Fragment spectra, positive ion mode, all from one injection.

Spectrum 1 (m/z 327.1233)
295.0969;100(C18H15O4+) 267.1019;54(C17H15O3+) 249.0914;28(C17H13O2+) 253.0862;14(C16H13O3+) 221.0971;14(C16H13O+) 309.2179;13 225.0914;12(C15H13O2+) 327.1242;10(precursor) 291.1971;8 277.0853;8 95.0856;6(C7H11+) 107.0857;5(C8H11+) 123.0806;5(C8H11O+) 81.0702;5(C6H9+) 93.0701;5(C7H9+) 273.1853;5 119.0857;4(C9H11+) 147.1170;4(C11H15+) 89.0598;4 105.0701;4(C8H9+) 121.1013;4(C9H13+) 109.0649;4(C7H9O+) 135.0807;4(C9H11O+) 107.0494;4(C7H7O+) 131.0857;4 109.1012;4 133.1013;3 149.0963;3
What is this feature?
Composition C19H19O5+; not identified further. (p = 1.00). Eluted at 6.8 min.

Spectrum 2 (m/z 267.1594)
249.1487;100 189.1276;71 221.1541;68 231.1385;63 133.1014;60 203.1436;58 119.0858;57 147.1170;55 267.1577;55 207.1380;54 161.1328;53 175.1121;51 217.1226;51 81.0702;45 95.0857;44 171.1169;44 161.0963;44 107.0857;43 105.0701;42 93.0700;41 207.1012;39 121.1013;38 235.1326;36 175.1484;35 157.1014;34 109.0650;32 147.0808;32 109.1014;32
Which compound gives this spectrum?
No confident match or formula. Eluted at 7.1 min.

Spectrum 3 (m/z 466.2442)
209.1175;100(C12H17O3+) 135.0806;64(C9H11O+) 155.0705;29(C8H11O3+) 281.1386;23(C15H21O5+) 173.0965;18(C12H13O+) 87.0442;16(C4H7O2+) 173.0811;10(C8H13O4+) 259.1182;9(C12H19O6+) 191.0914;5(C8H15O5+) 191.1072;5(C12H15O2+) 263.1281;4(C15H19O4+) 107.0493;4 277.1282;4 241.1062;3 105.0547;3 129.0547;3 223.1696;3 345.1534;3 121.1012;2 95.0857;2 81.0702;2 161.0959;2
Best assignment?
C24H36NO8+; most likely C24H32O8 as [M+NH4]+. No structure assigned. (p = 0.97). Eluted at 7.2 min.

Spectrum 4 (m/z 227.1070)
199.1120;100(C14H15O+) 227.1078;84(precursor) 143.0858;61(C11H11+) 153.0550;59 171.1170;52(C13H15+) 121.1013;46 157.1014;46(C12H13+) 107.0857;45(C8H11+) 131.0857;45(C10H11+) 149.0963;43 156.0937;43(C12H12+•) 171.0804;42(C12H11O+) 184.0885;42(C13H12O+•) 93.0700;38(C7H9+) 181.1019;38(C14H13+) 149.1327;36 135.1169;34 166.0780;31(C13H10+•) 167.1069;31 79.0545;30(C6H7+) 81.0702;29(C6H9+) 95.0856;24(C7H11+) 111.0442;24(C6H7O2+) 129.0700;24(C10H9+) 135.0807;22(C9H11O+) 195.1017;22 181.1228;21 167.0708;19
Which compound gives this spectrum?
Composition C15H15O2+; not identified further. (p = 0.99). Eluted at 7.4 min.

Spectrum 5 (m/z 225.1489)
91.0544;100(C7H7+) 207.1383;33(C13H19O2+) 109.0650;29(C7H9O+) 193.1226;24(C12H17O2+) 165.1277;21(C11H17O+) 147.1171;21(C11H15+) 81.0702;20(C6H9+) 83.0494;19(C5H7O+) 225.1493;19(precursor) 179.1433;17 133.1013;16 141.0912;15 119.0857;15(C9H11+) 97.0649;13(C6H9O+) 105.0701;13(C8H9+) 121.1013;13(C9H13+) 123.0806;13(C8H11O+) 107.0857;12(C8H11+) 161.1328;12(C12H17+) 151.1121;12(C10H15O+) 165.0914;11(C10H13O2+) 95.0856;10(C7H11+) 151.0758;9(C9H11O2+) 99.0806;9 189.1277;8(C13H17O+) 93.0700;8(C7H9+) 147.0806;7 175.1119;7(C12H15O+)
What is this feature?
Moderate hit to Methyl jasmonate, CCC=CCC1C(=O)CCC1CC(=O)OC; C13H20O3 as [M+H]+. The formula is firmer than the structure. Class: Lipids and lipid-like molecules / Fatty Acyls. Eluted at 7.4 min.

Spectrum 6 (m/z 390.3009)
355.2638;100(C24H35O2+) 309.2580;85(C23H33+) 390.3020;81(precursor) 337.2534;61(C24H33O+) 372.2914;49 245.1540;30(C16H21O2+) 145.1013;29(C11H13+) 227.1436;28 107.0856;22(C8H11+) 147.1171;20(C11H15+) 125.0963;19(C8H13O+) 81.0701;19(C6H9+) 319.2435;15 95.0856;15(C7H11+) 119.0857;15(C9H11+) 215.1796;15(C16H23+) 159.1170;14(C12H15+) 149.1326;14(C11H17+) 199.1484;14(C15H19+) 109.1013;14(C8H13+) 161.1327;14(C12H17+) 135.0807;14(C9H11O+) 121.1012;13(C9H13+) 133.1012;12 93.0701;12(C7H9+) 123.0806;11(C8H11O+) 105.0701;10(C8H9+) 201.1638;10(C15H21+)
Identity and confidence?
Composition C24H40NO3+; not identified further. Likely class: Steroids and steroid derivatives. (p = 0.98). Eluted at 7.5 min.

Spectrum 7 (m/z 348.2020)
259.1544;100(C13H23O5+) 99.0442;42(C5H7O2+) 99.0806;29(C6H11O+) 81.0702;26(C6H9+) 89.0599;21(C4H9O2+) 225.1124;20 87.0443;16(C4H7O2+) 173.1177;12(C9H17O3+) 109.1014;8(C8H13+) 155.1070;6(C9H15O2+) 83.0858;6(C6H11+) 107.0855;4(C8H11+) 93.0699;4 171.1016;4 79.0545;4 95.0857;4 107.0705;4 143.0704;3 277.2172;3 330.1724;3 143.1069;3 153.0913;3 187.1329;3 330.2075;3 125.0962;3 271.0968;3 330.2483;2 121.1015;2
Best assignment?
C16H30NO7+; most likely C16H26O7 as [M+NH4]+. No structure assigned. (p = 0.98). Eluted at 7.6 min.

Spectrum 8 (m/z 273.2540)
212.2012;100(C13H26NO+) 117.0548;15 273.2538;10(precursor) 118.0581;9 155.1432;3 255.1399;3 95.0857;3 150.0996;2 256.1265;2 81.0702;2
Annotation?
Composition C15H33N2O2+; not identified further. (p = 0.97). Eluted at 7.7 min.

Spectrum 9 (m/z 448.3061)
448.3105;100(precursor) 412.2863;91(C26H38NO3+) 337.2532;78(C24H33O+) 124.0395;53 99.0442;41 319.2426;40(C24H31+) 209.1329;35(C16H17+) 227.1437;23(C16H19O+) 76.0396;21(C2H6NO2+) 107.0856;21(C8H11+) 158.0815;19(C7H12NO3+ (*C(C)CCC(=O)NCC(=O)O)) 119.0859;18(C9H11+) 93.0701;18(C7H9+) 213.1644;17(C16H21+) 133.1013;17 81.0702;16(C6H9+) 159.1171;15(C12H15+) 95.0857;15(C7H11+) 109.1012;14(C8H13+) 145.1017;14(C11H13+) 227.1794;14(C17H23+) 121.1014;14(C9H13+) 147.1171;13(C11H15+) 79.0546;13(C6H7+) 199.1493;12(C15H19+) 185.1324;12(C14H17+) 136.0621;11 157.1015;11(C12H13+)
Annotation?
Putatively glycocholic acid (C26H43NO6, [M+H-H2O]+): OC1CC2CC(O)CCC2(C)C2CC(O)C3(C)C(C(C)CCC(=O)NCC(=O)O)CCC3C12 A positional isomer or stereoisomer could give the same spectrum. Eluted at 7.8 min.

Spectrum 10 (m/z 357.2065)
121.0650;100(C8H9O+) 147.0806;53(C10H11O+) 339.1962;40(C22H27O3+) 173.0965;37(C12H13O+) 321.1839;27 159.1171;24(C12H15+) 135.0807;22(C9H11O+) 205.1225;22(C13H17O2+) 293.1902;21(C21H25O+) 161.0963;19(C11H13O+) 133.1013;18 187.1120;17(C13H15O+) 95.0856;17(C7H11+) 107.0857;17(C8H11+) 265.1591;16(C19H21O+) 119.0856;16(C9H11+) 131.0857;15(C10H11+) 81.0701;15(C6H9+) 93.0700;15(C7H9+) 165.0913;14(C10H13O2+) 121.1013;13(C9H13+) 105.0700;13(C8H9+) 201.1275;13(C14H17O+) 145.1013;12(C11H13+) 109.1013;12(C8H13+) 159.0808;12(C11H11O+) 157.1011;11(C12H13+) 219.1382;10(C14H19O2+)
Identity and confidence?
Composition C22H29O4+; not identified further. Likely class: Steroids and steroid derivatives. (p = 1.00). Eluted at 7.8 min.

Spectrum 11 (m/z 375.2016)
99.0442;100(C5H7O2+) 113.0599;76(C6H9O2+) 81.0702;13(C6H9+) 99.0806;10(C6H11O+) 357.2108;10 171.1019;9(C9H15O3+) 95.0856;8(C7H11+) 107.0857;7(C8H11+) 93.0701;5(C7H9+) 133.1012;5 119.0858;5(C9H11+) 159.1173;5(C12H15+) 145.1015;5(C11H13+) 121.1013;5(C9H13+) 129.0549;5(C6H9O3+) 241.1050;5 105.0701;5(C8H9+) 95.0492;4(C6H7O+) 109.1013;4(C8H13+) 135.0807;4(C9H11O+) 135.1170;4(C10H15+) 339.1962;4 115.0755;4 311.2014;4 109.0648;4 173.1322;4 187.0967;4 311.1641;4
Annotation?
C18H31O8+; most likely C18H30O8 as [M+H]+. No structure assigned. (p = 0.94). Eluted at 7.8 min.

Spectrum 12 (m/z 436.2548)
99.0443;100(C5H7O2+) 89.0599;13(C4H9O2+) 401.2186;13(C20H33O8+) 99.0806;10(C6H11O+) 171.1020;10(C9H15O3+) 81.0702;8(C6H9+) 347.2072;7(C17H31O7+) 225.1123;6(C12H17O4+) 133.0862;4 143.0705;3 177.1129;3 87.0443;2 135.0806;2
Annotation?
C20H38NO9+; most likely C20H34O9 as [M+NH4]+. No structure assigned. (p = 0.94). Eluted at 7.9 min.

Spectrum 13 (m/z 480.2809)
99.0442;100(C5H7O2+) 99.0806;14(C6H11O+) 259.1544;13(C13H23O5+) 81.0702;9(C6H9+) 357.1914;8 89.0599;8(C4H9O2+) 187.1332;6(C10H19O3+) 215.1281;6(C11H19O4+) 209.1174;5(C12H17O3+) 87.0443;4(C4H7O2+) 143.1069;4(C8H15O2+) 135.0806;4 83.0858;3
Which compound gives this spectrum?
C22H42NO10+; most likely C22H38O10 as [M+NH4]+. No structure assigned. (p = 0.99). Eluted at 8.2 min.

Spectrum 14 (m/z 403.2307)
403.2299;100(precursor) 345.2253;18(C16H34NaO6+) 270.2431;13 95.0858;1(C7H11+) 226.2167;1 107.0855;1(C8H11+) 119.0856;1(C9H11+) 145.1013;1(C11H13+) 81.0702;1(C6H9+) 121.1012;1(C9H13+) 109.1014;1(C8H13+) 93.0700;1(C7H9+) 159.1171;1(C12H15+) 133.1010;1 385.2375;1 131.0856;1 105.0699;1 135.0808;1 284.2673;1 109.0653;1 385.1989;1 173.1329;1 339.1959;1 135.1171;1 161.0961;1 175.1115;1 95.0493;1
Which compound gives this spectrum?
C18H36NaO8+; most likely C18H36O8 as [M+Na]+. No structure assigned. Another ion of the same compound would help confirm this. (p = 0.93). Eluted at 8.2 min.

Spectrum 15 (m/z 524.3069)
99.0442;100(C5H7O2+) 89.0599;17(C4H9O2+) 133.0861;14 303.1811;6(C15H27O6+) 99.0806;5(C6H11O+) 357.1909;5 81.0701;4(C6H9+) 87.0443;3 313.1648;3 143.0705;2 177.1124;2
Identity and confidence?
C24H46NO11+; most likely C24H42O11 as [M+NH4]+. No structure assigned. Likely class: Organooxygen compounds. (p = 0.98). Eluted at 8.3 min.

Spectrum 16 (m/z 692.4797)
89.0599;100(C4H9O2+) 133.0861;52 85.1014;31(C6H13+) 177.1124;14(C8H17O4+) 87.0443;13(C4H7O2+) 173.1542;12(C10H21O2+) 117.0911;12(C6H13O2+) 129.1276;7(C8H17O+) 131.0704;6(C6H11O3+) 217.1793;3 221.1385;3 161.1173;3 130.0865;3 81.0705;2 109.0650;2 145.1009;2 175.0971;2 95.0856;2 276.0966;2 83.0853;2 117.0547;2 107.0704;2
What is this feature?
C32H70NO14+; most likely C32H66O14 as [M+NH4]+. No structure assigned. Likely class: Organooxygen compounds. (p = 0.92). Eluted at 8.4 min.
Chance of each structure for C32H66O14 [M+NH4]+: CCCCCCOCCOCCOCCOCCOCCOCCOCCOCCOCCOCCOCCOCCOCCO (in silico) (0.16); none of these (0.84)

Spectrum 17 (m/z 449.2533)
135.0807;100(C9H11O+) 223.1332;83(C13H19O3+) 179.1069;50(C11H15O2+) 267.1596;13(C15H23O4+) 129.0547;12(C6H9O3+) 107.0493;10(C7H7O+) 107.0859;9(C8H11+) 133.1012;8 89.0599;8 145.1015;8(C11H13+) 161.0962;8(C11H13O+) 95.0857;7(C7H11+) 310.2617;7 81.0701;7(C6H9+) 119.0858;7(C9H11+) 93.0699;6(C7H9+) 121.1014;6(C9H13+) 449.2550;5(precursor) 133.0863;5 109.1015;5(C8H13+) 95.0494;5(C6H7O+) 149.0966;5(C10H13O+) 135.1167;5(C10H15+) 109.0651;5(C7H9O+) 209.1160;4 105.0703;4(C8H9+) 210.1206;4 147.1175;4
What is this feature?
C25H37O7+; most likely C25H36O7 as [M+H]+. No structure assigned. (p = 0.93). Eluted at 8.4 min.
Chance of each structure for C25H36O7 [M+H]+: CC(C)(c1ccc(OCCOCCO)cc1)c1ccc(OCCOCCOCCO)cc1 (in silico) (0.14); CC(C)(c1ccc(OCCOCCO)cc1)c1ccc(OCCOCCO)c(CCO)c1 (0.07); CC(C)(c1ccc(OCCO)cc1)c1ccc(OCCOCCOCCOCCO)cc1 (in silico) (0.05); none of these (0.74)

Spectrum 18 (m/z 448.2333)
129.0548;100(C6H9O3+) 209.1175;90(C12H17O3+) 135.0807;62(C9H11O+) 309.2583;29 263.1282;22(C15H19O4+) 355.2642;16 145.1014;15(C11H13+) 225.1124;12(C12H17O4+) 173.0964;12(C12H13O+) 337.2532;8 171.1017;8(C9H15O3+) 81.0702;8(C6H9+) 149.1328;7(C11H17+) 99.0806;6(C6H11O+) 191.1069;6(C12H15O2+) 430.3012;5 107.0493;5(C7H7O+) 95.0857;5(C7H11+) 107.0856;5(C8H11+) 109.1014;4(C8H13+) 119.0856;4 133.1014;4 373.2742;4 147.1170;4 159.1168;4 89.0598;4 215.1792;4 199.1483;4
Which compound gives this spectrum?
C24H34NO7+; most likely C24H30O7 as [M+NH4]+. No structure assigned. Likely class: Benzene and substituted derivatives. (p = 0.94). Eluted at 8.4 min.
Chance of each structure for C24H30O7 [M+NH4]+: C=CC(=O)OCC(O)COc1ccc(C(C)(C)c2ccc(OCC(O)CO)cc2)cc1 (in silico) (0.20); none of these (0.80)

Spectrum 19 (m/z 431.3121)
298.2381;100(C17H32NO3+) 280.2275;60(C17H30NO2+) 431.3119;33(precursor) 171.1019;16(C9H15O3+) 225.1120;15(C12H17O4+) 99.0806;13(C6H11O+) 81.0701;12(C6H9+) 95.0857;5(C7H11+) 107.0856;5(C8H11+) 134.0815;4(C5H12NO3+) 133.1016;4 121.1014;4 160.0971;4 135.0805;4 159.1170;3 413.2305;3 109.1014;3 119.0858;3 105.0699;3 93.0699;3 135.1172;3 371.2915;3 243.1213;3 145.1013;3 83.0856;2 117.0549;2 79.0545;2 173.0962;2
What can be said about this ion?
C22H43N2O6+; most likely C22H42N2O6 as [M+H]+. No structure assigned. (p = 0.95). Eluted at 8.5 min.
Chance of each structure for C22H42N2O6 [M+H]+: O=C(O)CCCCCCCCCCCCCC(=O)NCCN(CCO)CCC(=O)O (in silico) (0.09); CCCCCCCCCCC(CCC(=O)O)C(=O)NCCN(CCO)CCC(=O)O (0.07); none of these (0.84)

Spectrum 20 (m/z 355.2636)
355.2644;100(precursor) 95.0857;20(C7H11+) 107.0857;20(C8H11+) 145.1014;20(C11H13+) 81.0702;18(C6H9+) 133.1013;17 147.1170;17(C11H15+) 213.1641;17(C16H21+) 159.1170;17(C12H15+) 119.0857;16(C9H11+) 105.0700;16(C8H9+) 109.1015;14(C8H13+) 93.0700;13(C7H9+) 121.1013;13(C9H13+) 135.1170;11(C10H15+) 199.1486;11(C15H19+) 185.1326;11(C14H17+) 161.1327;10(C12H17+) 131.0856;10(C10H11+) 245.1539;9(C16H21O2+) 259.1700;9(C17H23O2+) 171.1169;9(C13H15+) 157.1014;8(C12H13+) 227.1797;8(C17H23+) 173.1326;7(C13H17+) 227.1440;7(C16H19O+) 135.0806;7(C9H11O+) 211.1488;6(C16H19+)
Best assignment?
Composition C24H35O2+; not identified further. Likely class: Steroids and steroid derivatives. (p = 1.00). Eluted at 8.8 min.

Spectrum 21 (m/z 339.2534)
133.1014;100 127.1119;65(C8H15O+) 155.1069;41(C9H15O2+) 93.0701;40(C7H9+) 303.2327;32(C20H31O2+) 217.1592;24 119.0858;19(C9H11+) 199.1486;17 105.0701;17(C8H9+) 95.0856;17(C7H11+) 81.0702;16(C6H9+) 145.1014;16(C11H13+) 109.1014;16(C8H13+) 95.0493;16(C6H7O+) 181.1225;15(C11H17O2+) 107.0857;14(C8H11+) 159.1171;14(C12H15+) 123.1170;13(C9H15+) 121.1013;13(C9H13+) 111.0806;13(C7H11O+) 147.1171;13(C11H15+) 135.1171;10(C10H15+) 99.0806;10(C6H11O+) 125.0963;9(C8H13O+) 285.2222;9(C20H29O+) 157.1012;9(C12H13+) 131.0857;8(C10H11+) 123.0807;8(C8H11O+)
What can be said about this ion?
Composition C20H35O4+; not identified further. (p = 0.99). Eluted at 9.0 min.

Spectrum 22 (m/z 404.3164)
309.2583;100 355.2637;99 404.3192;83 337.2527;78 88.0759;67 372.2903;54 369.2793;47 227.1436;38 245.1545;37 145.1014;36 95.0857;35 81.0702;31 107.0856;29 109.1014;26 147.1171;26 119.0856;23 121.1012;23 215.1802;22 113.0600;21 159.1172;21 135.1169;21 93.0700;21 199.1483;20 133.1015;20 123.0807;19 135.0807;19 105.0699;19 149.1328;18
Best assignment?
Unknown. Eluted at 9.0 min.

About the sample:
Source given for the study: environmental samples
Instrument: Q Exactive
Material: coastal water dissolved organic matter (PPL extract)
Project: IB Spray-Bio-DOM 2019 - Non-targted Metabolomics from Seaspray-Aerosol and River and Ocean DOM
